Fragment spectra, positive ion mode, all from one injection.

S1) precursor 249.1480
249.148 [100][C15H21O3+ (precursor)] 231.138 [71][C15H19O2+ (H2O lost)] 213.128 [65][C15H17O+ (2 H2O lost)] 226.954 [64] 193.086 [50][C11H13O3+ (C4H8 lost)] 184.969 [49] 105.070 [33][C8H9+] 119.085 [24][C9H11+] 203.143 [14][C14H19O+ (CH2O2 lost)] 175.075 [14][C11H11O2+ (C4H10O lost)]
Which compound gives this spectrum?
Likely formula C15H20O3 ([M+H]+, ion C15H21O3+). (p = 0.94). RT 421 s.

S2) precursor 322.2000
322.201 [100][C18H28NO4+ (precursor)] 304.190 [28][C18H26NO3+ (H2O lost)] 121.065 [18][C8H9O+] 305.175 [17][C18H25O4+ (NH3 lost)] 305.137 [14] 209.080 [12][C11H13O4+] 287.164 [12][C18H23O3+ (H2O + NH3 lost)] 124.075 [10][C7H10NO+] 259.169 [8][C17H23O2+ (CH5NO2 lost)] 175.112 [8][C12H15O+]
Identity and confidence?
Ion formula probably C18H28NO4+. (p = 0.73). RT 422 s.

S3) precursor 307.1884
151.075 [100][C9H11O2+] 307.189 [42][C18H27O4+ (precursor)] 207.138 [41][C13H19O2+] 189.127 [29][C13H17O+] 289.179 [13][C18H25O3+ (H2O lost)] 123.080 [12][C8H11O+] 231.138 [11][C15H19O2+ (C3H8O2 lost)] 109.065 [11][C7H9O+] 249.148 [9][C15H21O3+ (C3H6O lost)] 152.079 [9]
What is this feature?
Ion formula C18H27O4+; adduct and structure open. (p = 1.00). RT 425 s.

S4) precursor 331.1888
331.189 [100][C20H27O4+ (precursor)] 313.179 [87][C20H25O3+ (H2O lost)] 314.181 [25] 285.185 [22][C19H25O2+ (CH2O2 lost)] 267.174 [18][C19H23O+ (CH2O2 + H2O lost)] 313.145 [12] 135.117 [12][C10H15+] 95.085 [12][C7H11+] 157.101 [11][C12H13+] 109.101 [10][C8H13+]
Which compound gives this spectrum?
Ion formula probably C20H27O4+. (p = 0.90). RT 433 s.

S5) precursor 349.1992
349.201 [100][C20H29O5+ (precursor)] 331.191 [27][C20H27O4+ (H2O lost)] 333.169 [26][C19H25O5+ (CH4 lost)] 315.158 [24][C19H23O4+ (CH6O lost)] 171.117 [22][C13H15+] 109.065 [21][C7H9O+] 257.154 [21][C17H21O2+ (C3H8O3 lost)] 332.191 [21] 331.156 [19] 313.180 [14][C20H25O3+ (2 H2O lost)]
What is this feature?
Ion formula C20H29O5+; adduct and structure open. (p = 0.96). RT 433 s.

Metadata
Source given for the study: environmental samples
Instrument: Q Exactive
Preparation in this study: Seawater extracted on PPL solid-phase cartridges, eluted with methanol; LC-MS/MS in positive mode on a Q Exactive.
Run details: material: seawater dissolved organic matter; extract: PPL solid-phase extraction; method: positive mode
Dataset: Marine DOM Hawaii K-Bay Survey
